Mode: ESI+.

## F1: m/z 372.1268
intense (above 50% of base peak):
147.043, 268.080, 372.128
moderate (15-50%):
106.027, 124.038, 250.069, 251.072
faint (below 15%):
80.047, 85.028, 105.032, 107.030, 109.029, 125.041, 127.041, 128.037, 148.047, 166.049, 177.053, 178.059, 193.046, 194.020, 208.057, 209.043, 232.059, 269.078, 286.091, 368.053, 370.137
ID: C16H22NO9+; most likely C16H21NO9 as [M+H]+. No structure assigned. (p = 0.95). RT 1.7 min.
Peak assignments: 85.028 C4H5O2+ | 106.027 C6H4NO+ | 124.038 C6H6NO2+ | 147.043 C9H7O2+ | 177.053 C10H9O3+ | 209.043 C10H9O5+ | 250.069 C12H12NO5+ | 268.080 C12H14NO6+ | 286.091 C12H16NO7+ | 372.128 precursor
Ranked candidates for C16H21NO9 [M+H]+: 13% CC(C)(OC1OC(COC(=O)c2cccnc2)C(O)C(O)C1O)C(=O)O (in silico) | 87% none of these

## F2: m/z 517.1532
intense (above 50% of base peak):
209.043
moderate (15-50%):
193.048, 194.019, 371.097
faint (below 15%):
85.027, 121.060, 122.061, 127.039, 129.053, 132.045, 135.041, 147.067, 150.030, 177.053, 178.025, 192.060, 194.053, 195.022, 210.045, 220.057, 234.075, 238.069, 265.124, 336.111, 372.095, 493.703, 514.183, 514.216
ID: C22H29O14+; most likely C22H28O14 as [M+H]+. No structure assigned. (p = 0.95). RT 1.7 min.
Peak assignments: 85.027 C4H5O2+ | 129.053 C6H9O3+ | 193.048 C10H9O4+ | 209.043 C10H9O5+ | 371.097 C16H19O10+

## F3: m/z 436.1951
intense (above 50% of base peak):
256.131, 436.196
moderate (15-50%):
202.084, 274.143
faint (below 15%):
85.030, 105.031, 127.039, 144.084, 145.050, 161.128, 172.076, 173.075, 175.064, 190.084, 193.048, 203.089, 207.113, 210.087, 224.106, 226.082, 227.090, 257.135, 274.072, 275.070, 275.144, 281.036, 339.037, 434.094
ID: C22H30NO8+; most likely C22H29NO8 as [M+H]+. No structure assigned. Likely class: Quinolines and derivatives. (p = 0.93). RT 1.7 min.
Peak assignments: 190.084 C11H12NO2+ | 193.048 C10H9O4+ | 202.084 C12H12NO2+ | 224.106 C15H14NO+ | 227.090 C11H15O5+ | 256.131 C16H18NO2+ | 274.143 C16H20NO3+ | 436.196 precursor

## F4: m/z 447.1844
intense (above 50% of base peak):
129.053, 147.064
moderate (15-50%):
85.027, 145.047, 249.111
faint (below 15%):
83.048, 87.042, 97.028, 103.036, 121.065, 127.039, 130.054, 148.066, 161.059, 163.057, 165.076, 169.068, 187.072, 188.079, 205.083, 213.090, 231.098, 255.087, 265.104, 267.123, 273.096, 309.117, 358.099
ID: C20H31O11+; most likely C20H30O11 as [M+H]+. No structure assigned. (p = 0.96). RT 1.7 min.
Peak assignments: 83.048 C5H7O+ | 85.027 C4H5O2+ | 87.042 C4H7O2+ | 127.039 C6H7O3+ | 129.053 C6H9O3+ | 145.047 C6H9O4+ | 147.064 C6H11O4+ | 161.059 C10H9O2+ | 163.057 C6H11O5+ | 169.068 C5H13O6+ | 187.072 C12H11O2+ | 205.083 C12H13O3+ | 249.111 C14H17O4+ | 265.104 C14H17O5+ | 267.123 C14H19O5+ | 273.096 C12H17O7+ | 309.117 C12H21O9+

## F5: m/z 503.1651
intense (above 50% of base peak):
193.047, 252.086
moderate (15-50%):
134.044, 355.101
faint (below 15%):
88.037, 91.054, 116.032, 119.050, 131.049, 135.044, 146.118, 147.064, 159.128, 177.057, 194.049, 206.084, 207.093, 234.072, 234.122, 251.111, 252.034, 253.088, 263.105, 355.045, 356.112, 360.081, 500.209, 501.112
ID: Ion formula C24H27N2O10+; adduct and structure open. Likely class: Carboxylic acids and derivatives. (p = 0.99). RT 1.8 min.
Peak assignments: 88.037 C3H6NO2+ | 91.054 C7H7+ | 134.044 C4H8NO4+ | 193.047 C10H9O4+ | 252.086 C12H14NO5+

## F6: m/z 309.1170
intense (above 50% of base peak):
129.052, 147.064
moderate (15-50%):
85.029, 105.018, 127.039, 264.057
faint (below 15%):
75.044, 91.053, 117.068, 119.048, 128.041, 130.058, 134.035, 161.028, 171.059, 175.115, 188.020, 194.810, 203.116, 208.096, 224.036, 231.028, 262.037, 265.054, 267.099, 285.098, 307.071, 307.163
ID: Ion formula C12H21O9+; adduct and structure open. (p = 0.94). RT 1.8 min.
Peak assignments: 75.044 C3H7O2+ | 85.029 C4H5O2+ | 91.053 C7H7+ | 105.018 C3H5O4+ | 117.068 C9H9+ | 119.048 C8H7O+ | 129.052 C6H9O3+ | 147.064 C6H11O4+ | 265.054 C9H13O9+
Ranked candidates: 24% Neohesperidose, CC1OC(OC2C(O)OC(CO)C(O)C2O)C(O)C(O)C1O as [M+H-H2O]+ | 4% CC1(C(=O)O)OC1CCOC1OC(CO)C(O)C(O)C1O as [M+H]+ | 3% OCC1OC(OC2C3COC2C(O)CO3)C(O)C(O)C1O as [M+H]+ | 69% none of these

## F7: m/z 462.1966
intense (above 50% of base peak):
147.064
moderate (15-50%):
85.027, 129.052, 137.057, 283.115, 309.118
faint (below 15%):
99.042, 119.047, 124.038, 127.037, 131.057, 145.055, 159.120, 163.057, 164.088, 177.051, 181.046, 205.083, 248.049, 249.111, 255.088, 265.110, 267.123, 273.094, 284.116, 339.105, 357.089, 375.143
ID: Ion formula C20H32NO11+; adduct and structure open. (p = 1.00). RT 1.8 min.
Peak assignments: 85.027 C4H5O2+ | 99.042 C5H7O2+ | 119.047 C8H7O+ | 127.037 C6H7O3+ | 137.057 C8H9O2+ | 147.064 C6H11O4+ | 163.057 C6H11O5+ | 181.046 C9H9O4+ | 205.083 C12H13O3+ | 249.111 C14H17O4+ | 273.094 C12H17O7+ | 283.115 C14H19O6+

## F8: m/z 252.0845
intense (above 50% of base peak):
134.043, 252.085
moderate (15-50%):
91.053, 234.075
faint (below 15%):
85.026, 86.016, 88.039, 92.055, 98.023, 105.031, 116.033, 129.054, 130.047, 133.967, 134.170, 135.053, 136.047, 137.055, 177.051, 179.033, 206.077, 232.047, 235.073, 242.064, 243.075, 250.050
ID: Level 3: C12H13NO5 | [M+H]+ | Phenylacetylaspartic acid or isomer | O=C(O)CC(NC(=O)Cc1ccccc1)C(=O)O. RT 1.8 min.
Peak assignments: 88.039 C3H6NO2+ | 91.053 C7H7+ | 98.023 C4H4NO2+ | 116.033 C4H6NO3+ | 134.043 C4H8NO4+ | 234.075 C12H12NO4+ | 252.085 precursor

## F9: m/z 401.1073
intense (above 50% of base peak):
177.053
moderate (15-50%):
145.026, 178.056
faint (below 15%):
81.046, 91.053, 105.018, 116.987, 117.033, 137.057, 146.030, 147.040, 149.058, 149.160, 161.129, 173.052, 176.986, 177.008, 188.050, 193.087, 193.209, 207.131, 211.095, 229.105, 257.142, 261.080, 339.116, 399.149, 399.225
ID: C17H21O11+; most likely C17H20O11 as [M+H]+. No structure assigned. (p = 0.92). RT 1.9 min.
Peak assignments: 91.053 C7H7+ | 117.033 C8H5O+ | 145.026 C9H5O2+ | 149.058 C9H9O2+ | 177.053 C10H9O3+ | 211.095 C11H15O4+

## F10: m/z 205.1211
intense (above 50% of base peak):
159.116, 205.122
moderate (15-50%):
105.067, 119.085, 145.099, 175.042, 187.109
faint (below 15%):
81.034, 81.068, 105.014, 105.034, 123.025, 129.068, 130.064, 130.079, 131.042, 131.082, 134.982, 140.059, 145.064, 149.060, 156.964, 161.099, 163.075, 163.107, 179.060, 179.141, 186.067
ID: Ion formula C13H17O2+; adduct and structure open. (p = 0.95). RT 1.9 min.
Peak assignments: 81.034 C5H5O+ | 81.068 C6H9+ | 105.034 C7H5O+ | 119.085 C9H11+ | 129.068 C10H9+ | 145.064 C10H9O+ | 145.099 C11H13+ | 159.116 C12H15+ | 163.075 C10H11O2+ | 187.109 C13H15O+ | 205.122 precursor

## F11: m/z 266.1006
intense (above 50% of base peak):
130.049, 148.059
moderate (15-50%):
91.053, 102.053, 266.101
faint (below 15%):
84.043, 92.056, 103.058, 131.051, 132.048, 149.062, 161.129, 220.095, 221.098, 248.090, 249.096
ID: Putatively N-Phenylacetylglutamic acid (C13H15NO5, [M+H]+): O=C(O)CCC(NC(=O)Cc1ccccc1)C(=O)O. Compound class: Organic acids and derivatives / Carboxylic acids and derivatives. RT 2.0 min.
Peak assignments: 84.043 C4H6NO+ | 91.053 C7H7+ benzyl/tropylium | 102.053 C4H8NO2+ | 130.049 C5H8NO3+ | 148.059 C5H10NO4+ | 220.095 C12H14NO3+ | 266.101 precursor

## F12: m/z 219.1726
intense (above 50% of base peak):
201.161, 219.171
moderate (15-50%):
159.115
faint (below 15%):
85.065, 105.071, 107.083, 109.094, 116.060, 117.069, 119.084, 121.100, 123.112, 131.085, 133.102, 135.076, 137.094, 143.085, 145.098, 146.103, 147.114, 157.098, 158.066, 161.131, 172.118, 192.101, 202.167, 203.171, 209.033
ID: Ion formula C15H23O+; adduct and structure open. (p = 1.00). RT 2.0 min.
Peak assignments: 117.069 C9H9+ | 119.084 C9H11+ | 121.100 C9H13+ | 131.085 C10H11+ | 159.115 C12H15+ | 161.131 C12H17+ | 201.161 C15H21+ | 219.171 precursor

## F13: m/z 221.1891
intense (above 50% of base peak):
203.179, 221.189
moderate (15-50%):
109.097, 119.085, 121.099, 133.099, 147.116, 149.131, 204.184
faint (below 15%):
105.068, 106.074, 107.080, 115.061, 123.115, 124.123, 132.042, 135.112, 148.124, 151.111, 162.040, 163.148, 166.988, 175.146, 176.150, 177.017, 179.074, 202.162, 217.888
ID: Ion formula C15H25O+; adduct and structure open. (p = 1.00). RT 2.0 min.
Peak assignments: 105.068 C8H9+ | 119.085 C9H11+ | 121.099 C9H13+ | 123.115 C9H15+ | 133.099 C10H13+ | 147.116 C11H15+ | 149.131 C11H17+ | 151.111 C10H15O+ | 175.146 C13H19+ | 203.179 C15H23+ | 221.189 precursor
Ranked candidates for C15H24O [M+H]+: 23% b-Caryophyllene oxide, C=C1CCC2OC2(C)CCC2C1CC2(C)C | 77% none of these

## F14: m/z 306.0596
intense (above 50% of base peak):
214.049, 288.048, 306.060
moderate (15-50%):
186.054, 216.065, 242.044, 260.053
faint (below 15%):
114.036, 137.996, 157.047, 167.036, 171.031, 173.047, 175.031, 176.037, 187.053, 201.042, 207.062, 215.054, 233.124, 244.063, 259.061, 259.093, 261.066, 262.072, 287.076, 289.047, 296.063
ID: C14H12NO7+; most likely C14H11NO7 as [M+H]+. No structure assigned. (p = 0.85). RT 2.0 min.
Peak assignments: 186.054 C11H8NO2+ | 207.062 C11H11O4+ | 214.049 C12H8NO3+ | 216.065 C12H10NO3+ | 242.044 C13H8NO4+ | 260.053 C13H10NO5+ | 288.048 C14H10NO6+ | 306.060 precursor
Ranked candidates for C14H11NO7 [M+H]+: 8% 2-[(8-methoxy-2-oxochromen-3-yl)amino]but-2-enedioic acid, COc1cccc2cc(NC(=CC(=O)O)C(=O)O)c(=O)oc12 | 3% 2-[(6-methoxy-2-oxochromen-3-yl)amino]but-2-enedioic acid, COc1ccc2oc(=O)c(NC(=CC(=O)O)C(=O)O)cc2c1 | 89% none of these

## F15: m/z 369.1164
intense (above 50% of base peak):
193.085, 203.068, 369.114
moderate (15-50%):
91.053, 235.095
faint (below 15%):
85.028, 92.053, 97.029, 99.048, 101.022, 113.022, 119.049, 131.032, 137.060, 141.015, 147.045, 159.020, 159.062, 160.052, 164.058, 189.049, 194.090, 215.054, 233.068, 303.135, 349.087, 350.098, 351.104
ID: Ion formula C17H21O9+; adduct and structure open. Likely class: Organooxygen compounds. (p = 0.99). RT 2.1 min.
Peak assignments: 85.028 C4H5O2+ | 91.053 C7H7+ | 101.022 C4H5O3+ | 113.022 C5H5O3+ | 119.049 C8H7O+ | 131.032 C5H7O4+ | 193.085 C11H13O3+ | 203.068 C12H11O3+ | 215.054 C9H11O6+ | 235.095 C13H15O4+ | 351.104 C17H19O8+ | 369.114 precursor

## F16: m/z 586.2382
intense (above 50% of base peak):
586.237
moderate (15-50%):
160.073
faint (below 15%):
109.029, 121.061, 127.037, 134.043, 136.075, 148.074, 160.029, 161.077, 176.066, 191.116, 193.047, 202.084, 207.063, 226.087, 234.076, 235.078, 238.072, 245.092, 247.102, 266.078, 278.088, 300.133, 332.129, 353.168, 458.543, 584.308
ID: No annotation. RT 2.1 min.

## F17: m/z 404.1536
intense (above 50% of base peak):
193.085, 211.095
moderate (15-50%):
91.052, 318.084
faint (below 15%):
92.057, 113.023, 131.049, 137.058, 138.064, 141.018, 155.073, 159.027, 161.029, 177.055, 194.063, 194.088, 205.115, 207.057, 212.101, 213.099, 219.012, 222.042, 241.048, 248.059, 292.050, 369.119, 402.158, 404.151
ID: Ion formula C17H26NO10+; adduct and structure open. (p = 0.98). RT 2.1 min.
Peak assignments: 91.052 C7H7+ | 137.058 C8H9O2+ | 141.018 C6H5O4+ | 159.027 C6H7O5+ | 193.085 C11H13O3+ | 211.095 C11H15O4+ | 404.151 precursor

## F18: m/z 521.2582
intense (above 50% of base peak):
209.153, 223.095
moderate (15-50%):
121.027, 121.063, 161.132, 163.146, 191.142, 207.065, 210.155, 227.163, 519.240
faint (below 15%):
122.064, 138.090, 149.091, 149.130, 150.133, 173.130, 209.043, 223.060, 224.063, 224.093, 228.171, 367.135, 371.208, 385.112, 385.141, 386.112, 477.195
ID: C24H41O12+; most likely C24H40O12 as [M+H]+. No structure assigned. Likely class: Fatty Acyls. (p = 0.93). RT 2.2 min.
Peak assignments: 121.027 C7H5O2+ | 121.063 C8H9O+ | 149.130 C11H17+ | 161.132 C12H17+ | 163.146 C12H19+ | 173.130 C13H17+ | 191.142 C13H19O+ | 209.043 C10H9O5+ | 209.153 C13H21O2+ | 223.060 C11H11O5+ | 223.095 C12H15O4+ | 227.163 C13H23O3+ | 477.195 C21H33O12+

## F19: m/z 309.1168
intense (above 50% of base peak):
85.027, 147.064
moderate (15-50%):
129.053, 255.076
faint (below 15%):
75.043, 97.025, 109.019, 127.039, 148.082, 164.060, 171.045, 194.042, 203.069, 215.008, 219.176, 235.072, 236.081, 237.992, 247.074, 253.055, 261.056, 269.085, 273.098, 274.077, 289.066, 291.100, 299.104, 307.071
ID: Ion formula C12H21O9+; adduct and structure open. Possibly formed in the source. (p = 0.98). RT 2.2 min.
Peak assignments: 75.043 C3H7O2+ | 85.027 C4H5O2+ | 127.039 C6H7O3+ | 129.053 C6H9O3+ | 147.064 C6H11O4+ | 253.055 C8H13O9+ | 269.085 C9H17O9+

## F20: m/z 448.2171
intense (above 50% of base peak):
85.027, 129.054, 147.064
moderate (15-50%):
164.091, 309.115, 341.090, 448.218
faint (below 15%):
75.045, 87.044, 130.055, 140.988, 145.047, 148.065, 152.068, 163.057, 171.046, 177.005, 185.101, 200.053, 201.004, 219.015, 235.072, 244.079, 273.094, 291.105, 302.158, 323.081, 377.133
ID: Ion formula C20H34NO10+; adduct and structure open. Likely class: Organooxygen compounds. (p = 0.99). RT 2.2 min.
Peak assignments: 85.027 C4H5O2+ | 87.044 C4H7O2+ | 129.054 C6H9O3+ | 145.047 C6H9O4+ | 147.064 C6H11O4+ | 152.068 C8H10NO2+ | 163.057 C6H11O5+ | 164.091 C6H14NO4+ | 200.053 C8H10NO5+ | 235.072 C16H11O2+ | 244.079 C10H14NO6+ | 273.094 C12H17O7+ | 291.105 C12H19O8+ | 302.158 C14H24NO6+ | 309.115 C12H21O9+ | 448.218 precursor

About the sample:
Sample origin: Citrus sinensis
Mass spectrometer: maXis 4G
Preparation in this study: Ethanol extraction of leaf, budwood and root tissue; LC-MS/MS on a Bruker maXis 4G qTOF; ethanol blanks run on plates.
Run details: health: Survivor; genotype: rootstock Sour Orange; disease rating: 2.5; setting: orchard grove; material: Roots; extract: ethanol; strain: Parson Brown scion
Project: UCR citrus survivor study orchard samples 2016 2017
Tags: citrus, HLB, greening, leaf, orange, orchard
